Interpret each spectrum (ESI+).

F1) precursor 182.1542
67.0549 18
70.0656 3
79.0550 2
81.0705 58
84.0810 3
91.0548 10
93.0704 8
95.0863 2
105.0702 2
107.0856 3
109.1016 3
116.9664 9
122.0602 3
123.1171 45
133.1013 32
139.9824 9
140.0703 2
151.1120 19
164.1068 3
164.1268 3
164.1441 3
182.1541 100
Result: Ion formula C11H20NO+; adduct and structure open. tR 1.5 min.
Peak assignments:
- 67.0549 = C5H7+
- 70.0656 = C4H8N+
- 79.0550 = C6H7+
- 81.0705 = C6H9+
- 84.0810 = C5H10N+ (loss of C6H10O)
- 91.0548 = C7H7+ (loss of C4H13NO)
- 93.0704 = C7H9+ (loss of C4H11NO)
- 107.0856 = C8H11+ (loss of C3H9NO)
- 109.1016 = C8H13+ (loss of C3H7NO)
- 123.1171 = C9H15+ (loss of C2H5NO)
- 133.1013 = C10H13+ (loss of CH7NO)
- 151.1120 = C10H15O+ (loss of CH5N)
- 164.1441 = C11H18N+ (loss of H2O)
- 182.1541 = C11H20NO+ precursor

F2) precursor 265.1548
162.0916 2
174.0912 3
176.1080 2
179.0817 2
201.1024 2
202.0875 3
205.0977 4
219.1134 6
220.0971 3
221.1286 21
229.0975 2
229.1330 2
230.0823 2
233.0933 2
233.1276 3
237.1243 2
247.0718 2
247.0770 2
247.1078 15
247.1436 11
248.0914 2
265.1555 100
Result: Ion formula C14H21N2O3+; adduct and structure open. tR 1.5 min.
Peak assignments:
- 162.0916 = C10H12NO+
- 174.0912 = C11H12NO+ (loss of C3H9NO2)
- 176.1080 = C11H14NO+ (loss of C3H7NO2)
- 179.0817 = C9H11N2O2+ (loss of C5H10O)
- 201.1024 = C12H13N2O+ (loss of C2H8O2)
- 202.0875 = C12H12NO2+ (loss of C2H9NO)
- 205.0977 = C11H13N2O2+ (loss of C3H8O)
- 219.1134 = C12H15N2O2+ (loss of C2H6O)
- 220.0971 = C12H14NO3+ (loss of C2H7N)
- 221.1286 = C12H17N2O2+ (loss of C2H4O)
- 237.1243 = C12H17N2O3+ (loss of C2H4)
- 265.1555 = C14H21N2O3+ precursor

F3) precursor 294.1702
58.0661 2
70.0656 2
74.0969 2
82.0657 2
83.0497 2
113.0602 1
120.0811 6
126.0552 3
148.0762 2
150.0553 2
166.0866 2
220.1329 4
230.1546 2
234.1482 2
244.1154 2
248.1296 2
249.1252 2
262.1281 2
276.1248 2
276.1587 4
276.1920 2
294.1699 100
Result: Ion formula C16H24NO4+; adduct and structure open. tR 1.5 min.
Peak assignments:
- 58.0661 = C3H8N+
- 70.0656 = C4H8N+
- 74.0969 = C4H12N+
- 82.0657 = C5H8N+
- 83.0497 = C5H7O+
- 113.0602 = C6H9O2+
- 120.0811 = C8H10N+
- 126.0552 = C6H8NO2+
- 148.0762 = C9H10NO+
- 150.0553 = C8H8NO2+
- 166.0866 = C9H12NO2+
- 220.1329 = C13H18NO2+ (loss of C3H6O2)
- 230.1546 = C15H20NO+ (loss of CH2O2 + H2O)
- 248.1296 = C14H18NO3+ (loss of C2H6O)
- 294.1699 = C16H24NO4+ precursor

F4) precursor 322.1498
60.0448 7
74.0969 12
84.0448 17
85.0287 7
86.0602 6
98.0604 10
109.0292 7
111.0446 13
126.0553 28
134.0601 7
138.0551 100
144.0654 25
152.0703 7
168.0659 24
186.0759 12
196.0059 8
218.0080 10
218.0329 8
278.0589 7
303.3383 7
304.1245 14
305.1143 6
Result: Ion C13H24NO8+, likely [M+H]+ of C13H23NO8; structure open. Likely class: Organooxygen compounds. tR 1.5 min.
Peak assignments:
- 60.0448 = C2H6NO+
- 74.0969 = C4H12N+
- 84.0448 = C4H6NO+
- 85.0287 = C4H5O2+
- 86.0602 = C4H8NO+
- 98.0604 = C5H8NO+
- 109.0292 = C6H5O2+
- 111.0446 = C6H7O2+
- 126.0553 = C6H8NO2+
- 134.0601 = C8H8NO+
- 138.0551 = C7H8NO2+
- 144.0654 = C6H10NO3+
- 152.0703 = C8H10NO2+
- 168.0659 = C8H10NO3+
- 186.0759 = C8H12NO4+

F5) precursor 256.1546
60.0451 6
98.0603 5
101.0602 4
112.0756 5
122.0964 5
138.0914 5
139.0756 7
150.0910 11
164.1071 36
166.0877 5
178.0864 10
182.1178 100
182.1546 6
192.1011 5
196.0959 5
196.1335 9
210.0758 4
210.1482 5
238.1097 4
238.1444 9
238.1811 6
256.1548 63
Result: Ion formula C13H22NO4+; adduct and structure open. tR 1.5 min.
Peak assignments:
- 60.0451 = C2H6NO+
- 98.0603 = C5H8NO+
- 101.0602 = C5H9O2+
- 112.0756 = C6H10NO+
- 122.0964 = C8H12N+
- 138.0914 = C8H12NO+
- 139.0756 = C8H11O2+
- 150.0910 = C9H12NO+
- 164.1071 = C10H14NO+ (loss of C3H8O3)
- 166.0877 = C9H12NO2+ (loss of C4H10O2)
- 178.0864 = C10H12NO2+ (loss of C3H10O2)
- 182.1178 = C10H16NO2+ (loss of C3H6O2)
- 182.1546 = C11H20NO+ (loss of C2H2O3)
- 196.1335 = C11H18NO2+ (loss of C2H4O2)
- 238.1444 = C13H20NO3+ (loss of H2O)
- 256.1548 = C13H22NO4+ precursor

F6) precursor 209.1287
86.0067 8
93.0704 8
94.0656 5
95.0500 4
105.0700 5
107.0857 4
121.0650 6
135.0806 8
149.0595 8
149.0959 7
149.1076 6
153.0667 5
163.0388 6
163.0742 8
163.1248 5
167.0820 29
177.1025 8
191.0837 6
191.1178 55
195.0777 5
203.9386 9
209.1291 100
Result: Ion formula C11H17N2O2+; adduct and structure open. tR 1.6 min.
Peak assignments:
- 93.0704 = C7H9+
- 94.0656 = C6H8N+
- 95.0500 = C6H7O+
- 105.0700 = C8H9+
- 107.0857 = C8H11+
- 121.0650 = C8H9O+ (loss of C3H8N2O)
- 135.0806 = C9H11O+ (loss of C2H6N2O)
- 149.0595 = C9H9O2+ (loss of C2H8N2)
- 149.0959 = C10H13O+ (loss of CH4N2O)
- 149.1076 = C9H13N2+ (loss of C2H4O2)
- 153.0667 = C7H9N2O2+ (loss of C4H8)
- 167.0820 = C8H11N2O2+ (loss of C3H6)
- 177.1025 = C10H13N2O+ (loss of CH4O)
- 191.1178 = C11H15N2O+ (loss of H2O)
- 209.1291 = C11H17N2O2+ precursor

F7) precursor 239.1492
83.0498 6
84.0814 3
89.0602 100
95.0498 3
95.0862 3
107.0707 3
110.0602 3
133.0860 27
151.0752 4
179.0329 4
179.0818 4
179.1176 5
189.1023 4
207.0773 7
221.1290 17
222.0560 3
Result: Ion formula C10H23O6+; adduct and structure open. Possibly formed in the source. tR 1.6 min.
Peak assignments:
- 83.0498 = C5H7O+
- 89.0602 = C4H9O2+
- 133.0860 = C6H13O3+

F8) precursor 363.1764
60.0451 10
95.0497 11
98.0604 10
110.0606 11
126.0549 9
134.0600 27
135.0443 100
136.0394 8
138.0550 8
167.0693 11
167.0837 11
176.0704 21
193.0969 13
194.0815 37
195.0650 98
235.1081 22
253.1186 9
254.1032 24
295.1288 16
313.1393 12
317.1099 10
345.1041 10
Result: Ion C15H27N2O8+, likely [M+H]+ of C15H26N2O8; structure open. Likely class: Organooxygen compounds. tR 1.6 min.
Peak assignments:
- 60.0451 = C2H6NO+
- 95.0497 = C6H7O+
- 98.0604 = C5H8NO+
- 110.0606 = C6H8NO+
- 126.0549 = C6H8NO2+
- 134.0600 = C8H8NO+
- 135.0443 = C8H7O2+
- 136.0394 = C7H6NO2+
- 138.0550 = C7H8NO2+
- 176.0704 = C10H10NO2+
- 193.0969 = C10H13N2O2+
- 194.0815 = C10H12NO3+
- 195.0650 = C10H11O4+
- 235.1081 = C12H15N2O3+
- 253.1186 = C12H17N2O4+
- 254.1032 = C12H16NO5+
- 295.1288 = C14H19N2O5+ (loss of CH8O3)
Ranked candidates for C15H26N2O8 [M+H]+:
- COC(=O)C1(OC)CC(O)C(NC(C)=O)C(C(NC(C)=O)C(C)O)O1 (in silico), p=0.14
- not listed, p=0.86

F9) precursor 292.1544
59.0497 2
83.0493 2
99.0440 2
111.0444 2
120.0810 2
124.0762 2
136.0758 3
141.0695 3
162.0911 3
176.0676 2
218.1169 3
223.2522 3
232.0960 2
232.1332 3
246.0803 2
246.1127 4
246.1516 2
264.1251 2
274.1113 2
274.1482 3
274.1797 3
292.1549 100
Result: Ion formula C16H22NO4+; adduct and structure open. tR 1.7 min.
Peak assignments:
- 59.0497 = C3H7O+
- 83.0493 = C5H7O+
- 99.0440 = C5H7O2+
- 111.0444 = C6H7O2+
- 120.0810 = C8H10N+
- 124.0762 = C7H10NO+
- 136.0758 = C8H10NO+
- 141.0695 = C11H9+
- 162.0911 = C10H12NO+
- 232.1332 = C14H18NO2+ (loss of C2H4O2)
- 246.1127 = C14H16NO3+ (loss of C2H6O)
- 292.1549 = C16H22NO4+ precursor
Ranked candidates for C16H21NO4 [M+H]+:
- 4-cyano-4-(3,4-dimethoxyphenyl)-5-methylhexanoic acid, COc1ccc(C(C#N)(CCC(=O)O)C(C)C)cc1OC, p=0.17
- CCN(CC)c1ccc2c(c1)OC(=O)C(CC(=O)O)C2C, p=0.05
- not listed, p=0.78

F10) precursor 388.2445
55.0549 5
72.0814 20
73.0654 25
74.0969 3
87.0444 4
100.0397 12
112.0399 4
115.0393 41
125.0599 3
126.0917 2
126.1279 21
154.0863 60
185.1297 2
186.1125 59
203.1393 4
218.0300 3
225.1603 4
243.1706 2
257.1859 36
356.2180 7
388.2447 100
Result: Ion formula C18H34N3O6+; adduct and structure open. tR 1.7 min.
Peak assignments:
- 55.0549 = C4H7+
- 72.0814 = C4H10N+
- 73.0654 = C4H9O+
- 74.0969 = C4H12N+
- 87.0444 = C4H7O2+
- 100.0397 = C4H6NO2+
- 112.0399 = C5H6NO2+
- 115.0393 = C5H7O3+
- 125.0599 = C7H9O2+
- 126.1279 = C8H16N+
- 154.0863 = C8H12NO2+
- 186.1125 = C9H16NO3+
- 203.1393 = C9H19N2O3+
- 225.1603 = C12H21N2O2+
- 257.1859 = C13H25N2O3+
- 388.2447 = C18H34N3O6+ precursor

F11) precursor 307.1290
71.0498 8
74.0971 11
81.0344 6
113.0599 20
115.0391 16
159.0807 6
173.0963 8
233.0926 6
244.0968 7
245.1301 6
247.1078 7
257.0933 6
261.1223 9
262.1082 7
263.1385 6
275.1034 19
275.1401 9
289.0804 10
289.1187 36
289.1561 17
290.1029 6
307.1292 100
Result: Ion formula C15H19N2O5+; adduct and structure open. tR 1.8 min.
Peak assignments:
- 71.0498 = C4H7O+
- 74.0971 = C4H12N+
- 81.0344 = C5H5O+
- 113.0599 = C6H9O2+
- 115.0391 = C5H7O3+
- 159.0807 = C11H11O+
- 173.0963 = C12H13O+
- 233.0926 = C12H13N2O3+ (loss of C3H6O2)
- 244.0968 = C14H14NO3+ (loss of CH5NO2)
- 245.1301 = C14H17N2O2+ (loss of CH2O3)
- 247.1078 = C13H15N2O3+ (loss of C2H4O2)
- 257.0933 = C14H13N2O3+ (loss of CH6O2)
- 262.1082 = C14H16NO4+ (loss of CH3NO)
- 275.1034 = C14H15N2O4+ (loss of CH4O)
- 289.1187 = C15H17N2O4+ (loss of H2O)
- 290.1029 = C15H16NO5+ (loss of NH3)
- 307.1292 = C15H19N2O5+ precursor

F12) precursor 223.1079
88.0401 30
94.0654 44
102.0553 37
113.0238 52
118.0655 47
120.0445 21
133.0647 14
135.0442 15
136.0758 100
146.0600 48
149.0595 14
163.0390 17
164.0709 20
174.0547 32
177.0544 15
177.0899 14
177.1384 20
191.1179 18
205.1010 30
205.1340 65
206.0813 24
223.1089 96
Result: Ion C11H15N2O3+, likely [M+H]+ of C11H14N2O3; structure open. tR 1.8 min.
Peak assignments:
- 88.0401 = C3H6NO2+
- 94.0654 = C6H8N+
- 102.0553 = C4H8NO2+
- 113.0238 = C5H5O3+
- 118.0655 = C8H8N+
- 120.0445 = C7H6NO+
- 133.0647 = C9H9O+ (loss of C2H6N2O2)
- 135.0442 = C8H7O2+ (loss of C3H8N2O)
- 136.0758 = C8H10NO+ (loss of C3H5NO2)
- 146.0600 = C9H8NO+ (loss of C2H7NO2)
- 149.0595 = C9H9O2+ (loss of C2H6N2O)
- 163.0390 = C9H7O3+ (loss of C2H8N2)
- 164.0709 = C9H10NO2+ (loss of C2H5NO)
- 174.0547 = C10H8NO2+ (loss of CH7NO)
- 177.0544 = C10H9O3+ (loss of CH6N2)
- 206.0813 = C11H12NO3+ (loss of NH3)
- 223.1089 = C11H15N2O3+ precursor
Ranked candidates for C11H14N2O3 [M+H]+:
- methyl 2-amino-4-(2-aminophenyl)-4-oxobutanoate, COC(=O)C(N)CC(=O)c1ccccc1N (in silico), p=0.14
- methyl kynurenine, CC(N)(CC(=O)c1ccccc1N)C(=O)O, p=0.04
- not listed, p=0.82

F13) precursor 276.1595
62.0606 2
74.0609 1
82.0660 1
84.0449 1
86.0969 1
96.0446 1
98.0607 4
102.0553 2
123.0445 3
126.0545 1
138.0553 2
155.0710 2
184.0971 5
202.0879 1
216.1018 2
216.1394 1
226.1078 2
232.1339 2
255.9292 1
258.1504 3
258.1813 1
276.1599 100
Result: Ion formula C16H22NO3+; adduct and structure open. tR 1.9 min.
Peak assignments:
- 62.0606 = C2H8NO+
- 74.0609 = C3H8NO+
- 82.0660 = C5H8N+
- 84.0449 = C4H6NO+
- 86.0969 = C5H12N+
- 96.0446 = C5H6NO+
- 98.0607 = C5H8NO+
- 102.0553 = C4H8NO2+
- 123.0445 = C7H7O2+
- 126.0545 = C6H8NO2+
- 138.0553 = C7H8NO2+
- 155.0710 = C8H11O3+
- 184.0971 = C9H14NO3+ (loss of C7H8)
- 216.1018 = C13H14NO2+ (loss of C3H8O)
- 216.1394 = C14H18NO+ (loss of C2H4O2)
- 232.1339 = C14H18NO2+ (loss of C2H4O)
- 258.1504 = C16H20NO2+ (loss of H2O)
- 276.1599 = C16H22NO3+ precursor

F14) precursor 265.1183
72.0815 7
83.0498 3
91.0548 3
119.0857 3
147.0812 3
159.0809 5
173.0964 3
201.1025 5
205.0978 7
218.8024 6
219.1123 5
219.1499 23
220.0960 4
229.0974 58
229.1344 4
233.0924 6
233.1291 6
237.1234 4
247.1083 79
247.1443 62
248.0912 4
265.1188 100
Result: Ion formula C13H17N2O4+; adduct and structure open. tR 1.9 min.
Peak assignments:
- 72.0815 = C4H10N+
- 159.0809 = C11H11O+
- 201.1025 = C12H13N2O+ (loss of CH2O2 + H2O)
- 205.0978 = C11H13N2O2+ (loss of C2H4O2)
- 229.0974 = C13H13N2O2+ (loss of 2 H2O)
- 233.0924 = C12H13N2O3+ (loss of CH4O)
- 237.1234 = C12H17N2O3+ (loss of CO)
- 247.1083 = C13H15N2O3+ (loss of H2O)
- 265.1188 = C13H17N2O4+ precursor

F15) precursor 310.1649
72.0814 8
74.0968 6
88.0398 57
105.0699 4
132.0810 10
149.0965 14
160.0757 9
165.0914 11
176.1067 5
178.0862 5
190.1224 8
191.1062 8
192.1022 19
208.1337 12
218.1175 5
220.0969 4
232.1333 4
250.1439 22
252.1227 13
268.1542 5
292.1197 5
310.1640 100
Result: Ion formula C16H24NO5+; adduct and structure open. tR 1.9 min.
Peak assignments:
- 72.0814 = C4H10N+
- 74.0968 = C4H12N+
- 88.0398 = C3H6NO2+
- 105.0699 = C8H9+
- 132.0810 = C9H10N+
- 149.0965 = C10H13O+
- 160.0757 = C10H10NO+
- 165.0914 = C10H13O2+
- 176.1067 = C11H14NO+
- 178.0862 = C10H12NO2+
- 190.1224 = C12H16NO+
- 192.1022 = C11H14NO2+
- 208.1337 = C12H18NO2+
- 218.1175 = C13H16NO2+ (loss of C3H8O3)
- 220.0969 = C12H14NO3+ (loss of C4H10O2)
- 232.1333 = C14H18NO2+ (loss of C2H6O3)
- 250.1439 = C14H20NO3+ (loss of C2H4O2)
- 268.1542 = C14H22NO4+ (loss of C2H2O)
- 310.1640 = C16H24NO5+ precursor

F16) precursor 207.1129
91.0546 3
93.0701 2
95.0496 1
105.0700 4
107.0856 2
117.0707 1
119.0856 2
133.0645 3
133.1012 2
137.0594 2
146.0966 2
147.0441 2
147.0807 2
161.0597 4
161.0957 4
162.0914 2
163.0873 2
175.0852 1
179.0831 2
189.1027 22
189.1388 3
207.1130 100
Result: Ion formula C11H15N2O2+; adduct and structure open. tR 1.9 min.
Peak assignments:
- 91.0546 = C7H7+
- 93.0701 = C7H9+
- 95.0496 = C6H7O+
- 105.0700 = C8H9+
- 107.0856 = C8H11+
- 117.0707 = C9H9+ (loss of C2H6N2O2)
- 119.0856 = C9H11+ (loss of C2H4N2O2)
- 133.0645 = C9H9O+ (loss of C2H6N2O)
- 133.1012 = C10H13+ (loss of CH2N2O2)
- 137.0594 = C8H9O2+ (loss of C3H6N2)
- 146.0966 = C10H12N+ (loss of CH3NO2)
- 147.0441 = C9H7O2+ (loss of C2H8N2)
- 147.0807 = C10H11O+ (loss of CH4N2O)
- 161.0597 = C10H9O2+ (loss of CH6N2)
- 162.0914 = C10H12NO+ (loss of CH3NO)
- 163.0873 = C9H11N2O+ (loss of C2H4O)
- 189.1027 = C11H13N2O+ (loss of H2O)
- 207.1130 = C11H15N2O2+ precursor

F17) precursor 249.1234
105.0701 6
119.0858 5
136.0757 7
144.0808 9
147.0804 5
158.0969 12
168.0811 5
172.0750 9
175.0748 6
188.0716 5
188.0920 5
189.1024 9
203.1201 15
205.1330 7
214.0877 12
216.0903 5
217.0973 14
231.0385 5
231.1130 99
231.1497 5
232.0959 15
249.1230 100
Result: Ion formula C13H17N2O3+; adduct and structure open. tR 1.9 min.
Peak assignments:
- 105.0701 = C8H9+
- 119.0858 = C9H11+
- 136.0757 = C8H10NO+
- 144.0808 = C10H10N+
- 147.0804 = C10H11O+
- 158.0969 = C11H12N+ (loss of C2H5NO3)
- 168.0811 = C12H10N+ (loss of CH7NO3)
- 188.0716 = C11H10NO2+ (loss of C2H7NO)
- 189.1024 = C11H13N2O+ (loss of C2H4O2)
- 214.0877 = C13H12NO2+ (loss of H2O + NH3)
- 217.0973 = C12H13N2O2+ (loss of CH4O)
- 231.1130 = C13H15N2O2+ (loss of H2O)
- 249.1230 = C13H17N2O3+ precursor

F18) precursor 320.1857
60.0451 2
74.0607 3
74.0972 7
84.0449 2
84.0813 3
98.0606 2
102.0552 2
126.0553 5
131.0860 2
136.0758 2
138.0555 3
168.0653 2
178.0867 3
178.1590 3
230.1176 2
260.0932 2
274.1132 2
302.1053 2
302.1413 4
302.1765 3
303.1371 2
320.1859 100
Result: Ion formula C18H26NO4+; adduct and structure open. tR 2.0 min.
Peak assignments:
- 60.0451 = C2H6NO+
- 74.0607 = C3H8NO+
- 74.0972 = C4H12N+
- 84.0449 = C4H6NO+
- 84.0813 = C5H10N+
- 98.0606 = C5H8NO+
- 102.0552 = C4H8NO2+
- 126.0553 = C6H8NO2+
- 131.0860 = C10H11+
- 136.0758 = C8H10NO+
- 138.0555 = C7H8NO2+
- 168.0653 = C8H10NO3+
- 178.0867 = C10H12NO2+
- 178.1590 = C12H20N+
- 230.1176 = C14H16NO2+ (loss of C4H10O2)
- 302.1765 = C18H24NO3+ (loss of H2O)
- 320.1859 = C18H26NO4+ precursor
Ranked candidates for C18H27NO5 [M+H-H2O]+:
- Propanidid, CCCOC(=O)Cc1ccc(OCC(=O)N(CC)CC)c(OC)c1, p=0.13
- not listed, p=0.87

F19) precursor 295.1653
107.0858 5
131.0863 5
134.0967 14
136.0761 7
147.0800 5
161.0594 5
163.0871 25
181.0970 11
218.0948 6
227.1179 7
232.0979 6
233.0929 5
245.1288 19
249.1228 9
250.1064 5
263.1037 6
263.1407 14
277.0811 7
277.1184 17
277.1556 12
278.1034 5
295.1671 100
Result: Ion formula C15H23N2O4+; adduct and structure open. tR 2.0 min.
Peak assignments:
- 107.0858 = C8H11+
- 131.0863 = C10H11+
- 134.0967 = C9H12N+
- 136.0761 = C8H10NO+
- 147.0800 = C10H11O+
- 161.0594 = C10H9O2+
- 163.0871 = C9H11N2O+
- 181.0970 = C9H13N2O2+
- 218.0948 = C13H14O3+•
- 227.1179 = C14H15N2O+ (loss of CH8O3)
- 232.0979 = C13H14NO3+ (loss of C2H9NO)
- 233.0929 = C12H13N2O3+ (loss of C3H10O)
- 245.1288 = C14H17N2O2+ (loss of CH6O2)
- 263.1407 = C14H19N2O3+ (loss of CH4O)
- 277.1556 = C15H21N2O3+ (loss of H2O)
- 295.1671 = C15H23N2O4+ precursor

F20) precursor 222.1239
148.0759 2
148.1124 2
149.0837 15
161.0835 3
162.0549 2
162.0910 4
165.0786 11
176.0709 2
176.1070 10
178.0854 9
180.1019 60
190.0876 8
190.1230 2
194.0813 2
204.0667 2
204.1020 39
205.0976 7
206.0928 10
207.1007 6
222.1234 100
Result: Ion C11H16N3O2+, likely [M+H]+ of C11H15N3O2; structure open. tR 2.1 min.
Peak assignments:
- 148.0759 = C9H10NO+ (loss of C2H6N2O)
- 149.0837 = C9H11NO+•
- 162.0910 = C10H12NO+ (loss of CH4N2O)
- 165.0786 = C9H11NO2+•
- 180.1019 = C10H14NO2+ (loss of CH2N2)
- 205.0976 = C11H13N2O2+ (loss of NH3)
- 206.0928 = C10H12N3O2+ (loss of CH4)
- 207.1007 = C10H13N3O2+•
- 222.1234 = C11H16N3O2+ precursor
Ranked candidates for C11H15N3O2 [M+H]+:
- 7,8-dimethoxy-4,5-dihydro-1H-1,3-benzodiazepin-2-amine, COc1cc2c(cc1OC)NC(N)=NCC2, p=0.43
- 5-(3,4-dimethoxyphenyl)-4,5-dihydro-1H-imidazol-2-amine, COc1ccc(C2CN=C(N)N2)cc1OC, p=0.12
- 6,7-dimethoxy-N-methyl-3,4-dihydro-1H-quinazolin-2-imine, CN=C1NCc2cc(OC)c(OC)cc2N1, p=0.03
- not listed, p=0.42

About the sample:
Source given for the study: environmental samples
MS platform: Q Exactive HF
Study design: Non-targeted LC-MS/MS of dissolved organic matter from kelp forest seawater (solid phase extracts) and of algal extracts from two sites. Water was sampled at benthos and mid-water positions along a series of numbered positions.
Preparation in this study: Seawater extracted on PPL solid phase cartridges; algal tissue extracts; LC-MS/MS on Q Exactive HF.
Setting: kelp forest site 2
Extract: PPL solid phase extraction
Material: seawater dissolved organic matter
Water position: Mid_water
Study: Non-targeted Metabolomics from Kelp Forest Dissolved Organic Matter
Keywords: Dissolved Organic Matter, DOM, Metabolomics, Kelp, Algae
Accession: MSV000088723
